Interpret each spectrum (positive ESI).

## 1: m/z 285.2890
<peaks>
93.0703 [6.1] C7H9+
95.0849 [5.8] C7H11+
99.0797 [6.6] C6H11O+
109.1010 [11.2] C8H13+
124.1193 [6.6]
145.1036 [5.9]
183.1778 [9.4]
186.2204 [11.7]
240.2314 [100.0] C15H30NO+ (C2H7N lost)
241.2366 [13.0]
</peaks>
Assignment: C17H37N2O+; most likely C17H36N2O as [M+H]+. No structure assigned. Retention 283 s.
Structure candidates for C17H36N2O [M+H]+, most likely first: N-[2-(dimethylamino)ethyl]tridecanamide, CCCCCCCCCCCCC(=O)NCCN(C)C, p=0.17; N-[3-(Dimethylamino)propyl]dodecanamide, CCCCCCCCCCCC(=O)NCCCN(C)C, p=0.10; N-[3-(ethylamino)propyl]dodecanamide, CCCCCCCCCCCC(=O)NCCCNCC, p=0.10; other, p=0.63

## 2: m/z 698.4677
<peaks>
89.0623 [2.8]
133.0861 [6.5] C6H13O3+
155.0700 [3.3]
195.1263 [2.4]
227.2009 [100.0] C14H27O2+
228.2043 [15.3]
600.4619 [2.8]
605.4229 [15.1] C32H61O10+ (C2H7NO3 lost)
621.3955 [2.4]
681.4385 [4.2] C34H65O13+ (NH3 lost)
</peaks>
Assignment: C34H68NO13+; most likely C34H64O13 as [M+NH4]+. No structure assigned. Retention 370 s.
Structure candidates for C34H64O13 [M+NH4]+, most likely first: CCCCCCCCCCCC(=O)OCCOCCOCCOCCOCCOCCOCCOCCOC(=O)CCCCC(=O)O, p=0.10; other, p=0.90

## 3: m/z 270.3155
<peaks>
105.0689 [1.4]
128.1443 [1.9] C8H18N+
130.1585 [5.4] C8H20N+
156.1731 [5.8]
158.1898 [28.2] C10H24N+
159.1922 [5.3]
184.2066 [1.6] C12H26N+ (C6H14 lost)
186.2225 [10.7] C12H28N+ (C6H12 lost)
187.2205 [1.7]
270.3153 [100.0] precursor
</peaks>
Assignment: Ion formula C18H40N+; adduct and structure open. Class: Organonitrogen compounds. Retention 346 s.

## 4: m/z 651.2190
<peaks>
125.0998 [2.3]
202.0911 [2.2]
235.0908 [2.2]
335.2205 [2.6]
337.1044 [100.0] C18H18NaO5+
338.1085 [22.0]
339.1066 [2.1]
589.3333 [2.4]
649.3176 [16.8]
649.4352 [2.9]
</peaks>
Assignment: Ion formula C36H36NaO10+; adduct and structure open. Retention 322 s.

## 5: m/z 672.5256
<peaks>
89.0589 [49.9] C4H9O2+
133.0857 [100.0] C6H13O3+
177.1129 [66.3] C8H17O4+
197.2286 [12.9]
221.1375 [19.7] C10H21O5+
241.2508 [20.6]
285.2787 [24.8] C18H37O2+
329.3018 [21.4]
655.5017 [38.6] C34H71O11+ (NH3 lost)
672.5255 [32.4] precursor
</peaks>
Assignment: C34H74NO11+; most likely C34H70O11 as [M+NH4]+. No structure assigned. Retention 430 s.
Structure candidates for C34H70O11 [M+NH4]+, most likely first: CCCCCCCCCCCCCCOCCOCCOCCOCCOCCOCCOCCOCCOCCOCCO, p=0.44; other, p=0.56

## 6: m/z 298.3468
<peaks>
156.1733 [2.1]
158.1898 [14.4] C10H24N+
159.1934 [2.6]
184.2061 [2.7] C12H26N+
186.2214 [22.0] C12H28N+
187.2256 [2.7]
298.3461 [100.0] precursor
</peaks>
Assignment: Ion formula C20H44N+; adduct and structure open. Retention 363 s.

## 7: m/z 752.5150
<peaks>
89.0586 [24.6]
121.0654 [23.9] C8H9O+
133.0857 [61.2] C6H13O3+
165.0914 [23.9] C10H13O2+
177.1121 [47.3] C8H17O4+
233.1899 [71.2] C16H25O+
277.2167 [100.0] C18H29O2+
278.2195 [18.1]
321.2403 [19.3]
752.5153 [57.7] precursor
</peaks>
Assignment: C38H74NO13+; most likely C38H70O13 as [M+NH4]+. No structure assigned. Retention 359 s.
Structure candidates for C38H70O13 [M+NH4]+, most likely first: CC(C)(C)CC(C)(C)c1ccc(OCCOCCOCCOCCOCCOCCOCCOCCOCCOCCOCCOCCO)cc1, p=0.48; CCCCCCCCc1ccc(OCCOCCOCCOCCOCCOCCOCCOCCOCCOCCOCCOCCO)cc1, p=0.12; other, p=0.40

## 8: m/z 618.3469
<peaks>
125.0964 [32.2] C8H13O+
141.0902 [21.2] C8H13O2+
171.1009 [21.8] C9H15O3+
187.0981 [22.9] C12H13NO+•
189.1110 [38.3] C9H17O4+
227.1281 [100.0] C12H19O4+
397.2215 [23.2] C21H33O7+
413.2168 [46.9] C21H33O8+
540.0058 [22.1]
583.3105 [42.9] C30H47O11+ (H2O + NH3 lost)
</peaks>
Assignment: Ion formula C30H52NO12+; adduct and structure open. Retention 305 s.

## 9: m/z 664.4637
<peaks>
89.0597 [25.2] C4H9O2+
121.0642 [19.6] C8H9O+
133.0856 [51.6] C6H13O3+
147.0804 [19.8] C10H11O+
165.0923 [32.7]
177.1134 [20.6]
233.1904 [52.6] C16H25O+
277.2156 [100.0] C18H29O2+
278.2202 [19.5]
664.4601 [25.7] precursor
</peaks>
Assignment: C34H66NO11+; most likely C34H62O11 as [M+NH4]+. No structure assigned. Retention 361 s.
Structure candidates for C34H62O11 [M+NH4]+, most likely first: Oxtoxynol-10, CC(C)(C)CC(C)(C)c1ccc(OCCOCCOCCOCCOCCOCCOCCOCCOCCOCCO)cc1, p=0.47; CCCCCCCCc1ccc(OCCOCCOCCOCCOCCOCCOCCOCCOCCOCCO)cc1, p=0.09; CCCCCC(C)(C)c1ccc(OCCOCCOCCOCCOCCOCCOCCOCCOCCOCCO)cc1, p=0.03; other, p=0.41

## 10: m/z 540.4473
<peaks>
89.0595 [53.7]
133.0857 [100.0]
134.0886 [17.2]
177.1127 [65.4]
221.1364 [18.0]
283.1756 [17.1] C12H27O7+
283.2657 [24.0]
285.2799 [21.2] C18H37O2+
327.2013 [65.0] C14H31O8+
523.4213 [36.1] C28H59O8+ (NH3 lost)
</peaks>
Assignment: C28H62NO8+; most likely C28H58O8 as [M+NH4]+. No structure assigned. Retention 433 s.
Structure candidates for C28H58O8 [M+NH4]+, most likely first: CCCCCCCCCCCCCCOCCOCCOCCOCCOCCOCCOCCO, p=0.52; other, p=0.48

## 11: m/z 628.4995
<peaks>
89.0595 [46.3] C4H9O2+
127.1471 [16.2]
133.0859 [100.0] C6H13O3+
134.0900 [15.4]
177.1141 [42.6] C11H15NO+•
221.1382 [20.2] C10H21O5+
283.2616 [23.5] C18H35O2+
285.2775 [22.3] C18H37O2+
415.2515 [21.7] C18H39O10+
611.4720 [30.0] C32H67O10+ (NH3 lost)
</peaks>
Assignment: Ion formula C32H70NO10+; adduct and structure open. Retention 432 s.

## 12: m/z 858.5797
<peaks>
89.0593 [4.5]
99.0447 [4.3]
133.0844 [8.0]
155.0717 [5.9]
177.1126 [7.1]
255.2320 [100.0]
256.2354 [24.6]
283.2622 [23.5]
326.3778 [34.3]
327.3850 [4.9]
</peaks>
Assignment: Not annotated. Retention 405 s.

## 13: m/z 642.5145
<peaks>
89.0598 [51.6] C4H9O2+
133.0857 [100.0] C6H13O3+
177.1116 [48.6] C8H17O4+
211.2423 [15.0] C15H31+
221.1387 [15.2] C10H21O5+
239.1446 [16.9] C17H19O+
299.2956 [25.1] C19H39O2+
327.1998 [15.0] C14H31O8+
625.4907 [16.0] C33H69O10+ (NH3 lost)
642.5082 [14.9] precursor
</peaks>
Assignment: C33H72NO10+; most likely C33H68O10 as [M+NH4]+. No structure assigned. Retention 450 s.
Structure candidates for C33H68O10 [M+NH4]+, most likely first: CCCCCCCCCCCCCCCOCCOCCOCCOCCOCCOCCOCCOCCOCCO, p=0.51; other, p=0.49

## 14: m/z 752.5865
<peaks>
227.2002 [100.0] C14H27O2+
228.2032 [15.5]
229.2095 [1.8]
255.2310 [7.3] C16H31O2+
256.2330 [2.4]
269.2499 [2.5]
283.2617 [12.2] C18H35O2+
284.2645 [3.3]
749.5316 [1.7]
752.5836 [1.6] precursor
</peaks>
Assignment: C40H82NO11+; most likely C40H78O11 as [M+NH4]+. No structure assigned. Retention 532 s.
Structure candidates for C40H78O11 [M+NH4]+, most likely first: CCCCCCCCCCCC(=O)OCCOCCOCCOCCOCCOCCOCCOCCOC(=O)CCCCCCCCCCC, p=0.51; CCCCCCCCCCCCCC(=O)OCCOCCOCCOCCOCCOCCOCCOCCOC(=O)CCCCCCCCC (in silico), p=0.06; other, p=0.43

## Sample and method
Sample origin: Homo sapiens
MS platform: maXis
Preparation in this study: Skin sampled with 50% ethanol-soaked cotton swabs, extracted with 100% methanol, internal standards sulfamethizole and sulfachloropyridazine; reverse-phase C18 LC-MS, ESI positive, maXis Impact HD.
This injection: clinical group: transplant recipients, chronic illness; side: Left; treatment: immunosuppressant therapy after organ transplant; material: hand skin swab; extract: methanol 100%; method: reverse phase C18, ESI positive, maXis Impact HD; time: clinic visit
Dataset: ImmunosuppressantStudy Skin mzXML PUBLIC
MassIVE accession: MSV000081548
